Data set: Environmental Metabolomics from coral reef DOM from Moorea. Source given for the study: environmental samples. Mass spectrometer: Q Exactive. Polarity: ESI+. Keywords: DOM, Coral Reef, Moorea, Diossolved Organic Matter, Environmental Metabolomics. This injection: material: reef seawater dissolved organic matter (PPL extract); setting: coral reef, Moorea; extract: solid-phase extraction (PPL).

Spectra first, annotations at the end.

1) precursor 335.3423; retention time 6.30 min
81.0701   2%
93.0699   3%
95.0856   3%
98.0965   39% = C6H12N+
105.0696   3%
107.0856   3%
109.0649   2%
109.1011   3%
114.1279   100% = C7H16N+
119.0857   2%
121.1014   2%
131.0859   2%
135.1171   2%
143.1546   2%
144.0803   4%
145.1014   3%
147.1171   2%
159.1171   3%
161.0965   3%
171.1177   2%
173.0963   2%
183.1174   2%
187.1117   2%
201.1274   2%
229.1215   3%
243.1389   3%
271.1339   3%
271.1688   2%
275.1285   2%
289.1438   3%
290.2841   21% = C20H36N+ (loss of C2H7N)
299.1286   2%
299.1645   2%
317.1384   5%
317.1752   3%
335.3420   54% = precursor
2) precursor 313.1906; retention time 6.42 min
79.0545   2%
81.0700   2%
85.0286   1%
85.0650   1%
91.0543   2%
93.0699   4% = C7H9+
95.0854   2%
100.0757   1%
105.0699   1%
107.0856   3%
109.0648   2%
109.1013   1%
119.0855   1%
127.0752   1%
130.0653   2%
133.1012   1%
135.0804   2%
141.0478   3%
142.0558   1%
144.0808   15% = C10H10N+ (loss of C9H15NO2)
153.0916   1%
156.0807   2%
158.0966   2%
159.0918   2%
168.0809   4% = C12H10N+ (loss of C7H15NO2)
170.0965   5% = C12H12N+ (loss of C7H13NO2)
171.0920   1%
174.0913   1%
182.0966   7% = C13H12N+ (loss of C6H13NO2)
194.0968   2%
196.1119   1%
278.1526   2%
284.1646   2%
296.1642   100% = C19H22NO2+ (loss of NH3)
296.1954   6%
313.1909   18% = precursor
3) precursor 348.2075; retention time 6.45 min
79.0544   1%
81.0701   3%
93.0700   2%
95.0856   1%
105.0700   45% = C8H9+
107.0856   1%
130.0652   3%
144.0810   23% = C10H10N+
161.1073   4%
188.0708   3%
188.1071   100% = C12H14NO+ (loss of C10H12N2)
190.1228   1%
205.0460   1%
313.1796   3%
330.1718   3%
330.2077   1%
330.3003   3%
331.0477   2%
331.1501   2%
331.1837   6%
4) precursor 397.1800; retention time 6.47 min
78.0374   6% = C2H8NS+
81.0701   6% = C6H9+
88.0218   5% = C3H6NS+
91.0543   33% = C7H7+
93.0700   4% = C7H9+
95.0855   4% = C7H11+
97.0647   4%
102.0372   10% = C4H8NS+
105.0700   4% = C8H9+
107.0857   4% = C8H11+
113.0232   7% = C5H5O3+
114.0373   8% = C5H8NS+
119.0857   5% = C9H11+
120.0478   7% = C4H10NOS+
120.0810   14% = C8H10N+
126.0219   9% = C2H8NO3S+
131.0637   10% = C5H11N2S+
132.0478   13% = C5H10NOS+
137.0599   6% = C8H9O2+
142.0866   5% = C7H12NO2+
144.0809   13% = C10H10N+
147.0442   4%
148.0759   14% = C9H10NO+
149.0744   44% = C5H13N2OS+
151.0754   4%
159.0588   11% = C6H11N2OS+
184.0971   5% = C9H14NO3+
190.0864   94% = C11H12NO2+
196.0794   5% = C10H14NOS+
205.0854   4%
219.1011   5% = C13H15O3+ (loss of C6H14N2O2S)
261.1267   5% = C11H21N2O3S+ (loss of C8H8O2)
267.1162   100% = C13H19N2O2S+ (loss of C6H10O3)
379.1689   50% = C19H27N2O4S+ (loss of H2O)
380.1769   5%
380.2208   4%
5) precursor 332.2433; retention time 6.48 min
79.0543   7% = C6H7+
81.0700   15% = C6H9+
85.0285   100% = C4H5O2+
93.0699   12% = C7H9+
95.0855   19% = C7H11+
97.0648   11% = C6H9O+
105.0699   13% = C8H9+
107.0493   7% = C7H7O+
107.0854   7% = C8H11+
109.0653   6% = C7H9O+
109.1010   11% = C8H13+
111.0804   7% = C7H11O+
113.0599   5% = C6H9O2+
119.0854   14% = C9H11+
121.0647   5% = C8H9O+
121.1013   11% = C9H13+
123.1169   5% = C9H15+
130.0652   6% = C9H8N+
131.0860   6% = C10H11+
135.0805   5% = C9H11O+ (loss of C8H23NO4)
135.1166   5% = C10H15+ (loss of C7H19NO5)
141.0476   6%
144.0812   23% = C10H10N+ (loss of C7H24O5)
144.1020   14% = C7H14NO2+ (loss of C10H20O3)
145.0496   15% = C6H9O4+ (loss of C11H25NO)
145.0853   6%
149.0599   14% = C9H9O2+ (loss of C8H25NO3)
153.1268   7% = C10H17O+ (loss of C7H17NO4)
243.1561   11%
245.2135   38%
255.1591   7% = C14H23O4+ (loss of C3H11NO)
283.1885   28%
297.1699   13%
314.1409   11%
314.1777   6%
315.1812   5%
6) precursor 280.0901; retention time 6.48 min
117.0572   30% = C8H7N+•
136.0215   1%
148.0211   1%
163.0324   32% = C8H7N2S+ (loss of C8H7N)
164.0402   4% = C8H8N2S+•
247.1102   3%
280.0899   100% = precursor
7) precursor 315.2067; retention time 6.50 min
75.0443   3%
79.0544   2%
81.0699   3%
93.0700   4% = C7H9+
95.0855   5% = C7H11+
107.0855   3%
109.0648   2%
109.1013   4%
119.0855   3%
121.1013   2%
130.0654   4%
133.1014   3%
137.0964   3%
141.0480   3%
144.0808   27% = C10H10N+ (loss of C9H17NO2)
149.0598   3%
155.0259   4%
156.0808   4% = C11H10N+ (loss of C8H17NO2)
161.1077   3%
168.0806   5% = C12H10N+ (loss of C7H17NO2)
169.0432   5%
169.0879   2%
170.0966   4% = C12H12N+ (loss of C7H15NO2)
182.0959   4%
184.1122   3%
201.0693   21%
202.0223   5%
203.0650   7%
204.0188   5%
234.0491   7%
236.0446   7%
266.1546   6% = C18H20NO+ (loss of CH7NO)
280.1672   3%
286.1791   3%
298.1798   100% = C19H24NO2+ (loss of NH3)
315.2058   10% = precursor
8) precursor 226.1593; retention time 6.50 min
81.0701   1% = C6H9+ (loss of C10H11N)
84.9599   1%
95.0855   2% = C7H11+ (loss of C9H9N)
109.1011   1% = C8H13+ (loss of C8H7N)
129.0699   1% = C10H9+ (loss of C6H11N)
130.0652   5% = C9H8N+ (loss of C7H12)
143.0730   1%
143.0856   1% = C11H11+ (loss of C5H9N)
144.0808   5% = C10H10N+ (loss of C6H10)
154.0649   1% = C11H8N+ (loss of C5H12)
155.0731   1%
156.0809   7% = C11H10N+ (loss of C5H10)
157.0888   1%
158.0966   1% = C11H12N+ (loss of C5H8)
162.0075   1%
168.0808   8% = C12H10N+ (loss of C4H10)
169.0887   13% = C12H11N+•
170.0965   19% = C12H12N+ (loss of C4H8)
182.0965   4% = C13H12N+ (loss of C3H8)
183.1045   6% = C13H13N+•
184.1122   9% = C13H14N+ (loss of C3H6)
196.1121   1% = C14H14N+ (loss of C2H6)
197.1201   3% = C14H15N+•
198.1272   1%
211.1352   1%
226.1592   100% = precursor
9) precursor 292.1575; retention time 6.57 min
76.0218   5% = C2H6NS+
79.0545   4% = C6H7+
81.0701   6% = C6H9+
83.0857   6% = C6H11+
84.0445   27% = C4H6NO+
87.0263   11% = C4H7S+
88.0394   19% = C3H6NO2+
93.0699   8% = C7H9+ (loss of C6H17NO4S)
95.0857   6% = C7H11+ (loss of C6H15NO4S)
97.0649   8% = C6H9O+ (loss of C7H17NO3S)
107.0855   9% = C8H11+ (loss of C5H15NO4S)
109.1011   6% = C8H13+ (loss of C5H13NO4S)
111.1169   16% = C8H15+ (loss of C5H11NO4S)
118.0321   7% = C4H8NOS+ (loss of C9H18O3)
122.0270   60% = C3H8NO2S+ (loss of C10H18O2)
130.0499   100% = C5H8NO3+ (loss of C8H18OS)
135.1168   32% = C10H15+ (loss of C3H11NO4S)
140.0377   10% = C3H10NO3S+ (loss of C10H16O)
143.0890   24% = C8H15S+ (loss of C5H11NO4)
144.0807   8% = C10H10N+ (loss of C3H16O4S)
145.1048   3%
146.0271   8% = C5H8NO2S+ (loss of C8H18O2)
150.0582   4% = C5H12NO2S+ (loss of C8H14O2)
153.1275   50% = C10H17O+ (loss of C3H9NO3S)
161.0990   3%
162.0220   19% = C5H8NO3S+ (loss of C8H18O)
164.0377   30% = C5H10NO3S+ (loss of C8H16O)
169.1045   11% = C10H17S+ (loss of C3H9NO4)
171.1381   12% = C10H19O2+ (loss of C3H7NO2S)
186.1313   5% = C10H20NS+ (loss of C3H6O4)
215.1100   10% = C11H19O2S+ (loss of C2H7NO2)
228.1422   7% = C12H22NOS+ (loss of CH2O2 + H2O)
232.1366   11% = C11H22NO2S+ (loss of C2H4O2)
274.1472   7% = C13H24NO3S+ (loss of H2O)
275.1309   23% = C13H23O4S+ (loss of NH3)
292.1581   11% = precursor
10) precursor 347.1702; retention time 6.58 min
83.0492   6% = C5H7O+
101.0597   34% = C5H9O2+
111.0441   54% = C6H7O2+
129.0546   72% = C6H9O3+
147.0652   64% = C6H11O4+
183.1017   16% = C10H15O3+ (loss of C6H12O5)
185.0714   1%
201.1121   100% = C10H17O4+ (loss of C6H10O4)
329.1653   1%
11) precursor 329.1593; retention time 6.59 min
81.0701   3%
83.0493   12% = C5H7O+
91.0542   1%
93.0701   2%
95.0857   3%
101.0598   61% = C5H9O2+
105.0701   3%
107.0856   3%
109.0648   1%
109.1013   2%
111.0441   82% = C6H7O2+
119.0853   2%
121.1011   1%
123.0801   1%
129.0547   97% = C6H9O3+
133.1015   1%
137.0596   3%
144.0806   10%
147.0652   59% = C6H11O4+ (loss of C10H14O3)
149.0961   2%
155.1068   1%
157.1013   2%
160.0757   1%
175.1123   1%
183.1017   27% = C10H15O3+ (loss of C6H10O4)
199.1109   1%
201.1122   100% = C10H17O4+ (loss of C6H8O3)
268.1645   1%
270.1704   6%
271.1223   3%
294.1413   1%
312.1559   1%
312.1950   5%
329.1594   3% = precursor
12) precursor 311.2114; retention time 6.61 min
79.0543   4% = C6H7+
81.0701   7% = C6H9+
91.0543   5% = C7H7+
93.0700   19% = C7H9+
95.0855   6% = C7H11+
105.0700   7% = C8H9+
107.0857   10% = C8H11+
109.0649   6% = C7H9O+
109.1013   7% = C8H13+
119.0854   8% = C9H11+ (loss of C11H16N2O)
121.1011   5% = C9H13+ (loss of C11H14N2O)
130.0654   9% = C9H8N+ (loss of C11H19NO)
131.0852   6% = C10H11+ (loss of C10H16N2O)
133.1012   12% = C10H13+ (loss of C10H14N2O)
135.0805   5% = C9H11O+ (loss of C11H16N2)
144.0809   46% = C10H10N+ (loss of C10H17NO)
145.1011   6% = C11H13+ (loss of C9H14N2O)
151.1123   7% = C10H15O+ (loss of C10H12N2)
156.0808   8% = C11H10N+ (loss of C9H17NO)
158.0967   5% = C11H12N+ (loss of C9H15NO)
159.1171   5% = C12H15+ (loss of C8H12N2O)
169.0892   8%
170.0964   6% = C12H12N+ (loss of C8H15NO)
182.0962   6% = C13H12N+ (loss of C7H15NO)
205.1216   5%
224.1437   9% = C16H18N+ (loss of C4H9NO)
229.1226   5%
230.1469   11%
233.1162   6%
236.1428   7% = C17H18N+ (loss of C3H9NO)
247.1329   5%
279.1221   6%
282.1850   29% = C19H24NO+ (loss of CH3N)
293.1378   5%
294.1849   100% = C20H24NO+ (loss of NH3)
311.2126   26% = precursor
13) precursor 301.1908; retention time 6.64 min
81.0701   3%
93.0698   2%
95.0857   2%
107.0865   1%
109.0648   3%
130.0657   2%
133.1020   1%
141.0371   5%
141.0909   4%
144.0809   10% = C10H10N+ (loss of C8H15NO2)
156.0809   3%
159.0930   1%
168.0810   5% = C12H10N+ (loss of C6H15NO2)
170.0966   2%
172.0757   3%
173.1084   2%
182.0965   3%
183.0901   1%
183.1049   1%
194.0966   2%
201.1024   14% = C12H13N2O+ (loss of C6H12O)
226.1224   3%
266.1541   3%
272.1649   2%
284.1643   100% = C18H22NO2+ (loss of NH3)
301.1916   17% = precursor
14) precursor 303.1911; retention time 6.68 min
76.0396   38% = C2H6NO2+
81.0700   12% = C6H9+
83.0494   8% = C5H7O+
83.0857   14% = C6H11+
85.0286   14% = C4H5O2+
93.0699   9% = C7H9+
95.0855   12% = C7H11+
97.0649   7% = C6H9O+
105.0698   11% = C8H9+ (loss of C6H18N2O5)
107.0854   10% = C8H11+ (loss of C6H16N2O5)
109.1011   7% = C8H13+ (loss of C6H14N2O5)
119.0858   8% = C9H11+ (loss of C5H16N2O5)
121.1014   9% = C9H13+ (loss of C5H14N2O5)
130.0650   9% = C9H8N+ (loss of C5H19NO5)
131.0686   11%
133.0607   57% = C4H9N2O3+ (loss of C10H18O2)
135.1168   14% = C10H15+ (loss of C4H12N2O5)
137.0599   11% = C8H9O2+ (loss of C6H18N2O3)
144.0807   31% = C10H10N+ (loss of C4H17NO5)
145.1012   7% = C11H13+ (loss of C3H14N2O5)
153.1276   54% = C10H17O+ (loss of C4H10N2O4)
157.1014   7% = C12H13+ (loss of C2H14N2O5)
182.1541   64% = C11H20NO+ (loss of C3H7NO4)
183.1166   6%
200.1645   52% = C11H22NO2+ (loss of C3H5NO3)
210.1488   29% = C12H20NO2+ (loss of C2H7NO3)
211.1488   7%
228.1594   100% = C12H22NO3+ (loss of C2H5NO2)
243.0913   10%
243.1387   7%
257.1177   8%
257.1536   13%
285.1146   7%
285.1485   7%
285.1852   10%
286.1786   11%
15) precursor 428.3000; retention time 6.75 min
79.0543   6% = C6H7+
81.0701   9% = C6H9+
85.0286   45% = C4H5O2+
85.0651   3% = C5H9O+
91.0544   7% = C7H7+
93.0699   12% = C7H9+
95.0855   10% = C7H11+
97.0649   5% = C6H9O+
105.0701   7% = C8H9+
107.0857   9% = C8H11+
109.0649   4% = C7H9O+
109.1012   10% = C8H13+
119.0856   10% = C9H11+
121.1013   8% = C9H13+
123.0805   4% = C8H11O+
131.0855   3% = C10H11+
133.1014   11% = C10H13+
135.0813   4% = C9H11O+
135.1171   4% = C10H15+
144.0811   4% = C10H10N+
144.1020   6% = C7H14NO2+
145.0491   6% = C6H9O4+
147.1169   5% = C11H15+
156.1391   3% = C9H18NO+
159.1173   4% = C12H15+
189.1644   10% = C14H21+
301.1811   3%
315.1590   4%
329.1755   4%
347.1865   6%
357.1707   3%
375.1794   5%
379.1753   3%
393.1542   5%
393.1937   5%
428.3016   100% = precursor
16) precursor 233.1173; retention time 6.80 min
79.0544   3% = C6H7+ (loss of C8H10O3)
81.0700   16% = C6H9+ (loss of C8H8O3)
91.0541   1%
103.0541   1%
105.0699   1%
109.0648   27% = C7H9O+ (loss of C7H8O2)
117.0696   1%
131.0493   1% = C9H7O+ (loss of C5H10O2)
131.0856   2% = C10H11+ (loss of C4H6O3)
137.0598   11% = C8H9O2+ (loss of C6H8O)
145.0648   2% = C10H9O+ (loss of C4H8O2)
145.1012   9% = C11H13+ (loss of C3H4O3)
149.0598   1%
151.0753   1%
155.0856   2% = C12H11+ (loss of C2H6O3)
158.0729   1%
159.0445   1%
159.0805   9% = C11H11O+ (loss of C3H6O2)
161.1086   1%
163.0755   1% = C10H11O2+ (loss of C4H6O)
172.0887   1%
173.0961   13% = C12H13O+ (loss of C2H4O2)
175.0756   1%
176.0832   1%
177.0547   5% = C10H9O3+ (loss of C4H8)
183.0804   3% = C13H11O+ (loss of CH6O2)
187.1117   1%
191.0702   1%
191.1067   4% = C12H15O2+ (loss of C2H2O)
201.0910   14% = C13H13O2+ (loss of CH4O)
204.0783   1%
205.1223   5% = C13H17O2+ (loss of CO)
215.1068   3% = C14H15O2+ (loss of H2O)
218.0938   2%
233.1173   100% = precursor
17) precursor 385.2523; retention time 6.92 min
79.0544   2% = C6H7+
81.0701   1%
83.0857   3% = C6H11+
88.0217   1%
99.0917   20% = C5H11N2+
105.0698   1%
107.0856   17% = C8H11+
109.1012   1%
111.0441   1%
116.0529   6% = C5H10NS+
125.0961   6% = C8H13O+
130.0323   1% = C5H8NOS+
133.0794   10% = C5H13N2S+
135.0805   1%
138.0370   1%
143.0703   1%
144.0808   1%
149.0420   3% = C9H9S+
153.0910   4% = C9H13O2+
166.0685   2% = C9H12NS+
169.0681   1%
181.1700   2% = C11H21N2+
184.0792   4% = C9H14NOS+
187.0786   1%
212.0741   6% = C10H14NO2S+ (loss of C10H23NO)
215.1581   1% = C11H23N2S+ (loss of C9H14O3)
230.0847   35% = C10H16NO3S+ (loss of C10H21N)
303.1734   5% = C14H27N2O3S+ (loss of C6H10)
312.1617   1%
385.2523   100% = precursor
18) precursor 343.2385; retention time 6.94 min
81.0701   3%
91.0543   3%
93.0700   6% = C7H9+
95.0857   3%
105.0700   2%
107.0857   3%
119.0856   11% = C9H11+
125.0964   1%
128.1070   2%
130.0652   3%
136.1123   1%
137.0960   2%
144.0809   14% = C10H10N+ (loss of C11H21NO2)
148.1114   2%
151.1122   2%
156.0812   3%
158.0966   2%
168.0812   2%
170.0966   4% = C12H12N+ (loss of C9H19NO2)
171.0919   2%
180.0806   2%
182.0968   4%
183.1045   2%
184.1118   2%
196.1122   29% = C14H14N+ (loss of C7H17NO2)
224.1432   3%
236.1433   4%
250.1593   8% = C18H20N+ (loss of C3H11NO2)
262.1592   11% = C19H20N+ (loss of C2H11NO2)
268.1691   2%
279.1856   27% = C19H23N2+ (loss of C2H8O2)
282.1851   5% = C19H24NO+ (loss of C2H7NO)
294.1851   100% = C20H24NO+ (loss of CH7NO)
311.2115   33% = C20H27N2O+ (loss of CH4O)
326.2109   3%
343.2412   6% = precursor

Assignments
1 (335.3423): Likely formula C22H42N2 ([M+H]+, ion C22H43N2+).
2 (313.1906): Composition C19H25N2O2+; not identified further.
3 (348.2075): Likely formula C22H25N3O ([M+H]+, ion C22H26N3O+).
Chance of each structure for C22H25N3O [M+H]+: O=C1CCCN1Cc1ccccc1CNCCc1c[nH]c2ccccc12 (in silico): 0.08; 2-(cyclopentylamino)-N-[2-(1H-indol-3-yl)ethyl]benzamide, O=C(NCCc1c[nH]c2ccccc12)c1ccccc1NC1CCCC1: 0.04; Indoramin, O=C(NC1CCN(CCc2c[nH]c3ccccc23)CC1)c1ccccc1: 0.03; not listed: 0.85
4 (397.1800): Likely formula C19H28N2O5S ([M+H]+, ion C19H29N2O5S+). Estimated probability 0.94.
Chance of each structure for C19H28N2O5S [M+H]+: CC(C)(CO)C(O)C(=O)NCCC(=O)NCCSC(=O)Cc1ccccc1 (in silico): 0.24; not listed: 0.76
5 (332.2433): CAR 10:0;O, C17H33NO5, [M+H]+; acylcarnitine by its class-specific fragments.
6 (280.0901): Likely formula C16H13N3S ([M+H]+, ion C16H14N3S+). Class: Thioethers.
7 (315.2067): Composition C19H27N2O2+; not identified further.
Chance of each structure for C19H23NO2 [M+NH4]+: ibuprofen piconol, CC(C)Cc1ccc(C(C)C(=O)OCc2ccccn2)cc1: 0.22; not listed: 0.78
8 (226.1593): Composition C16H20N+; not identified further.
9 (292.1575): Likely formula C13H25NO4S ([M+H]+, ion C13H26NO4S+). Estimated probability 0.96.
10 (347.1702): Composition C16H27O8+; not identified further.
11 (329.1593): Composition C16H25O7+; not identified further. Estimated probability 0.99.
Chance of each structure for C16H26O8 [M+H-H2O]+: 6-[4-(5-carboxypentanoyloxy)butoxy]-6-oxohexanoic acid, O=C(O)CCCCC(=O)OCCCCOC(=O)CCCCC(=O)O: 0.22; 6-[3-(5-carboxypentanoyloxy)butoxy]-6-oxohexanoic acid, CC(CCOC(=O)CCCCC(=O)O)OC(=O)CCCCC(=O)O: 0.12; CC(COC(=O)CCCCC(=O)O)COC(=O)CCCCC(=O)O: 0.12; not listed: 0.54
12 (311.2114): Tentative composition C20H27N2O+.
13 (301.1908): Composition C18H25N2O2+; not identified further. Estimated probability 0.92.
14 (303.1911): Likely formula C14H26N2O5 ([M+H]+, ion C14H27N2O5+). Class: Carboxylic acids and derivatives. Estimated probability 0.93.
Chance of each structure for C14H26N2O5 [M+H]+: CCCCCCCC(O)CC(=O)NCC(=O)NCC(=O)O (in silico): 0.21; not listed: 0.79
15 (428.3000): [M+H]+ of CAR 16:2;O2, C23H41NO6 (rule-based lipid annotation).
16 (233.1173): Composition C14H17O3+; not identified further. Estimated probability 1.00.
17 (385.2523): Likely formula C20H36N2O3S ([M+H]+, ion C20H37N2O3S+). Estimated probability 0.96.
18 (343.2385): Likely formula C21H30N2O2 ([M+H]+, ion C21H31N2O2+).
